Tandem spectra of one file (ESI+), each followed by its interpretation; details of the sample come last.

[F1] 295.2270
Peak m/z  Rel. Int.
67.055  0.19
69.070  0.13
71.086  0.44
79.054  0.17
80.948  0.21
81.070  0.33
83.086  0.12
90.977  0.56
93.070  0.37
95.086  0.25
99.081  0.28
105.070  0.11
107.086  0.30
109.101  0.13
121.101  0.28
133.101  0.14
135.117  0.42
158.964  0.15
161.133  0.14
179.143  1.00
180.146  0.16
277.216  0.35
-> C18H31O3+; most likely C18H30O3 as [M+H]+. No structure assigned. RT = 335 s.
Peak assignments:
- 67.055 C5H7+
- 69.070 C5H9+
- 71.086 C5H11+
- 79.054 C6H7+
- 81.070 C6H9+
- 83.086 C6H11+
- 93.070 C7H9+
- 95.086 C7H11+
- 99.081 C6H11O+
- 105.070 C8H9+
- 107.086 C8H11+
- 109.101 C8H13+
- 121.101 C9H13+
- 133.101 C10H13+
- 135.117 C10H15+
- 161.133 C12H17+
- 179.143 C12H19O+
- 277.216 C18H29O2+ loss of H2O

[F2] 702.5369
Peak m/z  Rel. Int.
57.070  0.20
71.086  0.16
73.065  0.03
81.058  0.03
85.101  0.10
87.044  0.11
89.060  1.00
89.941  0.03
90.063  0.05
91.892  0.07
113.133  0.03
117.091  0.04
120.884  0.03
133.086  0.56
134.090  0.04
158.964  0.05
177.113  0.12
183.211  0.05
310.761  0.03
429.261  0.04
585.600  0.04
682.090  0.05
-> C35H76NO12+; most likely C35H72O12 as [M+NH4]+. No structure assigned. Likely class: Organooxygen compounds. RT = 375 s.
Chance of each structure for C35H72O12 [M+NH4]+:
- CCCCCCCCCCCCCOCCOCCOCCOCCOCCOCCOCCOCCOCCOCCOCCO, p=0.30
- CC(C)CCCCCCCCCCOCCOCCOCCOCCOCCOCCOCCOCCOCCOCCOCCO, p=0.08
- not listed, p=0.62
Peak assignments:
- 57.070 C4H9+
- 71.086 C5H11+
- 85.101 C6H13+
- 87.044 C4H7O2+
- 89.060 C4H9O2+
- 133.086 C6H13O3+
- 177.113 C8H17O4+
- 183.211 C13H27+

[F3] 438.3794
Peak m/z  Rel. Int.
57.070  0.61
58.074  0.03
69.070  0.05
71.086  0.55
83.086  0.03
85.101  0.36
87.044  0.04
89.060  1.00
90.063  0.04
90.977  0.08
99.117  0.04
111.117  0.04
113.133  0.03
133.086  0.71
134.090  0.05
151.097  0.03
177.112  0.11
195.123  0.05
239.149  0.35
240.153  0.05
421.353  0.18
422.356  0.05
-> C23H52NO6+; most likely C23H48O6 as [M+NH4]+. No structure assigned. Likely class: Organooxygen compounds. RT = 362 s.
Chance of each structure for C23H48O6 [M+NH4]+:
- 2-[2-[2-[2-(2-tridecoxyethoxy)ethoxy]ethoxy]ethoxy]ethanol, CCCCCCCCCCCCCOCCOCCOCCOCCOCCO, p=0.30
- not listed, p=0.70
Peak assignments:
- 57.070 C4H9+
- 69.070 C5H9+
- 71.086 C5H11+
- 85.101 C6H13+
- 87.044 C4H7O2+
- 111.117 C8H15+
- 195.123 C8H19O5+
- 239.149 C10H23O6+
- 421.353 C23H49O6+ loss of NH3

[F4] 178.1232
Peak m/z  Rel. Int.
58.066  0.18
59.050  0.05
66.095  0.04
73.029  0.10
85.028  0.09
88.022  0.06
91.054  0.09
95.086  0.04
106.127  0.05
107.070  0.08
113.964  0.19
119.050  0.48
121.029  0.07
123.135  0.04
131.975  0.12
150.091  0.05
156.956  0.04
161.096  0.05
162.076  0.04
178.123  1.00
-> Ion formula C11H16NO+; adduct and structure open. RT = 294 s.
Chance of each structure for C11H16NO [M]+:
- trimethyl(phenacyl)azanium, C[N+](C)(C)CC(=O)c1ccccc1, p=0.26
- (2-formylphenyl)methyl-trimethylazanium, C[N+](C)(C)Cc1ccccc1C=O, p=0.20
- (3-formylphenyl)methyl-trimethylazanium, C[N+](C)(C)Cc1cccc(C=O)c1, p=0.13
- [(E)-2-(4-hydroxyphenyl)ethenyl]-trimethylazanium, C[N+](C)(C)C=Cc1ccc(O)cc1, p=0.12
- (4-formylphenyl)methyl-trimethylazanium, C[N+](C)(C)Cc1ccc(C=O)cc1, p=0.05
- not listed, p=0.24
Peak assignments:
- 58.066 C3H8N+
- 59.050 C3H7O+
- 91.054 C7H7+ loss of C4H9NO
- 95.086 C7H11+ loss of C4H5NO
- 119.050 C8H7O+ loss of C3H9N
- 150.091 C9H12NO+ loss of C2H4
- 161.096 C11H13O+ loss of NH3
- 178.123 precursor

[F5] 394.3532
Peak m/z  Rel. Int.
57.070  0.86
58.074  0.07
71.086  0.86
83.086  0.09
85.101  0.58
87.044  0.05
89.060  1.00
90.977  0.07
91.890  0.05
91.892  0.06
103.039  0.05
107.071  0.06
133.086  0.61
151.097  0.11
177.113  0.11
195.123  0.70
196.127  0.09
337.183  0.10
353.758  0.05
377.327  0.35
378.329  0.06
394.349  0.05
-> C21H48NO5+; most likely C21H44O5 as [M+NH4]+. No structure assigned. Likely class: Organooxygen compounds. RT = 363 s.
Chance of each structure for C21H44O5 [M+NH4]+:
- 2-[2-[2-(2-tridecoxyethoxy)ethoxy]ethoxy]ethanol, CCCCCCCCCCCCCOCCOCCOCCOCCO, p=0.30
- 2-[2-[2-[2-(11-methyldodecoxy)ethoxy]ethoxy]ethoxy]ethanol, CC(C)CCCCCCCCCCOCCOCCOCCOCCO, p=0.05
- not listed, p=0.65
Peak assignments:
- 57.070 C4H9+
- 71.086 C5H11+
- 83.086 C6H11+
- 85.101 C6H13+
- 87.044 C4H7O2+
- 103.039 C4H7O3+
- 107.071 C4H11O3+
- 151.097 C6H15O4+
- 195.123 C8H19O5+
- 377.327 C21H45O5+ loss of NH3
- 394.349 precursor

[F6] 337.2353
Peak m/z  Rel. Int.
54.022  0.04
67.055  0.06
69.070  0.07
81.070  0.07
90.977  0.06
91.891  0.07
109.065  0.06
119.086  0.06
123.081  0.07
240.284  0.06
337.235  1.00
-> Ion formula C18H34NaO4+; adduct and structure open. This ion alone may not settle the call. RT = 285 s.
Peak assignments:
- 67.055 C5H7+
- 69.070 C5H9+
- 81.070 C6H9+
- 109.065 C7H9O+
- 119.086 C9H11+
- 123.081 C8H11O+
- 337.235 precursor

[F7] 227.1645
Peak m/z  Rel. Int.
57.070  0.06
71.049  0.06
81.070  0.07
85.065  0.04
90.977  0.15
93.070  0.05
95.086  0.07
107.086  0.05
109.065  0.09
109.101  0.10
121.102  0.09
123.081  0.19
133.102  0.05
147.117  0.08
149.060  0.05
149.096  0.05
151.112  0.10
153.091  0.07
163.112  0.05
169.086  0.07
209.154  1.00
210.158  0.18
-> Ion formula C13H23O3+; adduct and structure open. RT = 226 s.
Peak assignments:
- 57.070 C4H9+
- 71.049 C4H7O+
- 81.070 C6H9+
- 85.065 C5H9O+
- 93.070 C7H9+
- 95.086 C7H11+
- 107.086 C8H11+
- 109.065 C7H9O+
- 109.101 C8H13+
- 121.102 C9H13+
- 123.081 C8H11O+
- 133.102 C10H13+ loss of C3H10O3
- 147.117 C11H15+ loss of C2H8O3
- 149.096 C10H13O+ loss of C3H10O2
- 151.112 C10H15O+ loss of C3H8O2
- 153.091 C9H13O2+ loss of C4H10O
- 163.112 C11H15O+ loss of C2H8O2
- 169.086 C9H13O3+ loss of C4H10
- 209.154 C13H21O2+ loss of H2O

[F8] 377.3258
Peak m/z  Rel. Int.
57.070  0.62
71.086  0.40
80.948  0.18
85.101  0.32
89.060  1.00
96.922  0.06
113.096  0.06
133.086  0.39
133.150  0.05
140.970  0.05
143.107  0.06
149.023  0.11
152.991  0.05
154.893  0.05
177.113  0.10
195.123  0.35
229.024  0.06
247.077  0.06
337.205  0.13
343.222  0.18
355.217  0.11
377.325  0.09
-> C21H45O5+; most likely C21H44O5 as [M+H]+. No structure assigned. Likely class: Organooxygen compounds. RT = 366 s.
Chance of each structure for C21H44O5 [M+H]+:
- 2-[2-[2-(2-tridecoxyethoxy)ethoxy]ethoxy]ethanol, CCCCCCCCCCCCCOCCOCCOCCOCCO, p=0.50
- 2-[2-[2-[2-(11-methyldodecoxy)ethoxy]ethoxy]ethoxy]ethanol, CC(C)CCCCCCCCCCOCCOCCOCCOCCO, p=0.03
- not listed, p=0.47
Peak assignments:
- 57.070 C4H9+
- 71.086 C5H11+
- 85.101 C6H13+
- 113.096 C7H13O+
- 143.107 C8H15O2+
- 195.123 C8H19O5+
- 377.325 precursor

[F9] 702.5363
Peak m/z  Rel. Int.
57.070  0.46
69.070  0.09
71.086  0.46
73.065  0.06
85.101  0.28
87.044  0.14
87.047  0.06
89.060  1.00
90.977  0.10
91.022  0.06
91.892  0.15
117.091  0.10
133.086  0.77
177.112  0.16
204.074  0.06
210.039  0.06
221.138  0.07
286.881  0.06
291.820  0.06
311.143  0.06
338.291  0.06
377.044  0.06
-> C35H76NO12+; most likely C35H72O12 as [M+NH4]+. No structure assigned. Likely class: Organooxygen compounds. RT = 353 s.
Chance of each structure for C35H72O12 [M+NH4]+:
- CCCCCCCCCCCCCOCCOCCOCCOCCOCCOCCOCCOCCOCCOCCOCCO, p=0.30
- CC(C)CCCCCCCCCCOCCOCCOCCOCCOCCOCCOCCOCCOCCOCCOCCO, p=0.08
- not listed, p=0.62
Peak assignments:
- 57.070 C4H9+
- 69.070 C5H9+
- 71.086 C5H11+
- 73.065 C4H9O+
- 85.101 C6H13+
- 87.044 C4H7O2+
- 89.060 C4H9O2+
- 117.091 C6H13O2+
- 133.086 C6H13O3+
- 177.112 C8H17O4+
- 221.138 C10H21O5+

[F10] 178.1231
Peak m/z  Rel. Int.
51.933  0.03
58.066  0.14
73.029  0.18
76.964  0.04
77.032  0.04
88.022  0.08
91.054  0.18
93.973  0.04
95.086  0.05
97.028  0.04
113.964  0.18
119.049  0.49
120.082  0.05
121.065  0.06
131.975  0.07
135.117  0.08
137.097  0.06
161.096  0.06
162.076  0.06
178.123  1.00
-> Ion formula C11H16NO+; adduct and structure open. RT = 309 s.
Chance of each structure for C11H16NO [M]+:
- trimethyl(phenacyl)azanium, C[N+](C)(C)CC(=O)c1ccccc1, p=0.26
- (2-formylphenyl)methyl-trimethylazanium, C[N+](C)(C)Cc1ccccc1C=O, p=0.20
- (3-formylphenyl)methyl-trimethylazanium, C[N+](C)(C)Cc1cccc(C=O)c1, p=0.13
- [(E)-2-(4-hydroxyphenyl)ethenyl]-trimethylazanium, C[N+](C)(C)C=Cc1ccc(O)cc1, p=0.12
- (4-formylphenyl)methyl-trimethylazanium, C[N+](C)(C)Cc1ccc(C=O)cc1, p=0.05
- not listed, p=0.24
Peak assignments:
- 58.066 C3H8N+
- 91.054 C7H7+ loss of C4H9NO
- 95.086 C7H11+ loss of C4H5NO
- 119.049 C8H7O+ loss of C3H9N
- 120.082 C8H10N+ loss of C3H6O
- 121.065 C8H9O+ loss of C3H7N
- 135.117 C10H15+ loss of HNCO
- 137.097 C9H13O+ loss of C2H3N
- 161.096 C11H13O+ loss of NH3
- 178.123 precursor

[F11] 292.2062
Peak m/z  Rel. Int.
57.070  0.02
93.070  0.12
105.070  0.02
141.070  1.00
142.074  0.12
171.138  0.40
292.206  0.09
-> Ion formula C21H26N+; adduct and structure open. Likely class: Naphthalenes. RT = 267 s.
Peak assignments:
- 93.070 C7H9+
- 141.070 C11H9+
- 292.206 precursor

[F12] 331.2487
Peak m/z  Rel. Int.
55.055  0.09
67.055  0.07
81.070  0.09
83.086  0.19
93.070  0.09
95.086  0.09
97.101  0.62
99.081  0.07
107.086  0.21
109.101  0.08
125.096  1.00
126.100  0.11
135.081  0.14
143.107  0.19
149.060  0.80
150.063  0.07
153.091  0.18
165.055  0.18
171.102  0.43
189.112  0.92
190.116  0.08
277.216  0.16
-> C18H35O5+; most likely C18H34O5 as [M+H]+. No structure assigned. RT = 263 s.
Peak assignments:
- 55.055 C4H7+
- 67.055 C5H7+
- 81.070 C6H9+
- 83.086 C6H11+
- 93.070 C7H9+
- 95.086 C7H11+
- 97.101 C7H13+
- 99.081 C6H11O+
- 107.086 C8H11+
- 109.101 C8H13+
- 125.096 C8H13O+
- 135.081 C9H11O+
- 143.107 C8H15O2+
- 149.060 C9H9O2+
- 153.091 C9H13O2+
- 171.102 C9H15O3+
- 189.112 C9H17O4+
- 277.216 C18H29O2+ loss of 3 H2O

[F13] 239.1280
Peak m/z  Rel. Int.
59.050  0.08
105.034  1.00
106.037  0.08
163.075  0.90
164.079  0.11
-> C13H19O4+; most likely C13H18O4 as [M+H]+. No structure assigned. Likely class: Benzene and substituted derivatives. RT = 231 s.
Peak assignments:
- 59.050 C3H7O+
- 105.034 C7H5O+
- 163.075 C10H11O2+ loss of C3H8O2

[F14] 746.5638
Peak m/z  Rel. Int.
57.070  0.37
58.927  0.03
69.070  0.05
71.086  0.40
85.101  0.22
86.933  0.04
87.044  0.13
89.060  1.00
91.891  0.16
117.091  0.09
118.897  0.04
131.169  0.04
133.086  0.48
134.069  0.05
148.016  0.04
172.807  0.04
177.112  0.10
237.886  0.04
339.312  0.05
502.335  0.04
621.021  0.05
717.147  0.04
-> C37H80NO13+; most likely C37H76O13 as [M+NH4]+. No structure assigned. Likely class: Organooxygen compounds. RT = 353 s.
Chance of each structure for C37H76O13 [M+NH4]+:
- CCCCCCCCCCCCCOCCOCCOCCOCCOCCOCCOCCOCCOCCOCCOCCOCCO, p=0.30
- CC(C)CCCCCCCCCCOCCOCCOCCOCCOCCOCCOCCOCCOCCOCCOCCOCCO, p=0.06
- not listed, p=0.64
Peak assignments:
- 57.070 C4H9+
- 69.070 C5H9+
- 71.086 C5H11+
- 85.101 C6H13+
- 87.044 C4H7O2+
- 89.060 C4H9O2+
- 117.091 C6H13O2+
- 133.086 C6H13O3+
- 177.112 C8H17O4+

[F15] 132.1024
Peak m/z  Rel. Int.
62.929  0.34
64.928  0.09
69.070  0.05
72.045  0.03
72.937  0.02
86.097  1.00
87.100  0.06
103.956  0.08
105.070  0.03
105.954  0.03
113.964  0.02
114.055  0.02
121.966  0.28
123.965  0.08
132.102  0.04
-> C6H14NO2+; most likely C6H13NO2 as [M+H]+. No structure assigned. Likely class: Carboxylic acids and derivatives. RT = 225 s.
Chance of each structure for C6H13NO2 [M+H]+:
- Leucine, CC(C)CC(N)C(=O)O, p=0.34
- Isoleucine, CCC(C)C(N)C(=O)O, p=0.13
- not listed, p=0.53
Peak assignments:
- 69.070 C5H9+ loss of CH5NO2
- 86.097 C5H12N+ loss of CH2O2
- 132.102 precursor

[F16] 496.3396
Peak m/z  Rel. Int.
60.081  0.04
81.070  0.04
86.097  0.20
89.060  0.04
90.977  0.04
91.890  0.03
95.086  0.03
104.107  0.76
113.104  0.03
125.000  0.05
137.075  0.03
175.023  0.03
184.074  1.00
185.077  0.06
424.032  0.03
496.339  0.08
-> Lipid: LPC 16:0 (C24H50NO7P, [M+H]+). RT = 332 s.
Peak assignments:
- 86.097 C5H12N+
- 104.107 C5H14NO+
- 125.000 C2H6O4P+
- 184.074 C5H15NO4P+
- 496.339 precursor

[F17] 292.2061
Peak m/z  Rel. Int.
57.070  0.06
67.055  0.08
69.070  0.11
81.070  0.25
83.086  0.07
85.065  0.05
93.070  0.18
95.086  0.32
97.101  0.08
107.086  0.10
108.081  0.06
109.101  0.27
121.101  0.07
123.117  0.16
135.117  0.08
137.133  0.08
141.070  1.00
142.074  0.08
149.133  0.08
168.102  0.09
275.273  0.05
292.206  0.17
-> Ion formula C21H26N+; adduct and structure open. Likely class: Naphthalenes. RT = 277 s.
Peak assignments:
- 57.070 C4H9+
- 67.055 C5H7+
- 69.070 C5H9+
- 81.070 C6H9+
- 83.086 C6H11+
- 93.070 C7H9+
- 95.086 C7H11+
- 97.101 C7H13+
- 107.086 C8H11+
- 108.081 C7H10N+
- 109.101 C8H13+
- 121.101 C9H13+
- 123.117 C9H15+
- 135.117 C10H15+
- 137.133 C10H17+
- 141.070 C11H9+
- 149.133 C11H17+
- 292.206 precursor

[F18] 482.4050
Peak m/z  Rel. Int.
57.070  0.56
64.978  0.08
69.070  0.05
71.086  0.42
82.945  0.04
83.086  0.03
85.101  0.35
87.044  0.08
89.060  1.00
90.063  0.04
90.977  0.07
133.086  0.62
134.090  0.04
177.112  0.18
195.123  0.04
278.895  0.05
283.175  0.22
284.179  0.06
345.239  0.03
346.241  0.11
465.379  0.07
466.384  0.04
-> C25H56NO7+; most likely C25H52O7 as [M+NH4]+. No structure assigned. Likely class: Organooxygen compounds. RT = 360 s.
Chance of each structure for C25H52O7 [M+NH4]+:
- CCCCCCCCCCCCCOCCOCCOCCOCCOCCOCCO, p=0.30
- CC(C)CCCCCCCCCCOCCOCCOCCOCCOCCOCCO, p=0.11
- not listed, p=0.59
Peak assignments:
- 57.070 C4H9+
- 69.070 C5H9+
- 71.086 C5H11+
- 85.101 C6H13+
- 87.044 C4H7O2+
- 283.175 C12H27O7+
- 465.379 C25H53O7+ loss of NH3

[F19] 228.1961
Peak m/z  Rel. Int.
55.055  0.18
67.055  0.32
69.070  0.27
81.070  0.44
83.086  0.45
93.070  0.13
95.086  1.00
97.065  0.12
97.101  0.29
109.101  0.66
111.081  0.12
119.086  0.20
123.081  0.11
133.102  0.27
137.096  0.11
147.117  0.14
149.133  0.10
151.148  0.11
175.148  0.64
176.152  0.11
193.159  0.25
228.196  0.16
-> Ion formula C13H26NO2+; adduct and structure open. Likely class: Fatty Acyls. RT = 254 s.
Peak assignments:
- 55.055 C4H7+
- 67.055 C5H7+
- 69.070 C5H9+
- 81.070 C6H9+
- 83.086 C6H11+
- 93.070 C7H9+
- 95.086 C7H11+
- 97.065 C6H9O+
- 97.101 C7H13+
- 109.101 C8H13+
- 111.081 C7H11O+
- 119.086 C9H11+
- 123.081 C8H11O+
- 133.102 C10H13+ loss of C3H13NO2
- 147.117 C11H15+ loss of C2H11NO2
- 149.133 C11H17+ loss of C2H9NO2
- 151.148 C11H19+ loss of C2H7NO2
- 175.148 C13H19+ loss of 2 H2O + NH3
- 193.159 C13H21O+ loss of H2O + NH3
- 228.196 precursor

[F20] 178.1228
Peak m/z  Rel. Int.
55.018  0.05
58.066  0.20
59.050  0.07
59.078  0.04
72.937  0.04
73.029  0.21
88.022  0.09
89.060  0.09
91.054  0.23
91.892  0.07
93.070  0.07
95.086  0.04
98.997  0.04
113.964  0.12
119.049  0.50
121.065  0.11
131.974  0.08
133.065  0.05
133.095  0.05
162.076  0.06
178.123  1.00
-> Ion formula C11H16NO+; adduct and structure open. RT = 334 s.
Chance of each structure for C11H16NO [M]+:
- trimethyl(phenacyl)azanium, C[N+](C)(C)CC(=O)c1ccccc1, p=0.21
- (2-formylphenyl)methyl-trimethylazanium, C[N+](C)(C)Cc1ccccc1C=O, p=0.14
- (3-formylphenyl)methyl-trimethylazanium, C[N+](C)(C)Cc1cccc(C=O)c1, p=0.10
- (4-formylphenyl)methyl-trimethylazanium, C[N+](C)(C)Cc1ccc(C=O)cc1, p=0.03
- not listed, p=0.52
Peak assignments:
- 55.018 C3H3O+
- 58.066 C3H8N+
- 59.050 C3H7O+
- 91.054 C7H7+ loss of C4H9NO
- 93.070 C7H9+ loss of C4H7NO
- 95.086 C7H11+ loss of C4H5NO
- 119.049 C8H7O+ loss of C3H9N
- 121.065 C8H9O+ loss of C3H7N
- 133.065 C9H9O+ loss of C2H7N
- 178.123 precursor

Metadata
Source: Homo sapiens
Acquired on: Q Exactive
Study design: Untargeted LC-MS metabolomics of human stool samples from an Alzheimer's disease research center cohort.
Material: stool
Title: U19 Stanford ADRC Samples
Accession: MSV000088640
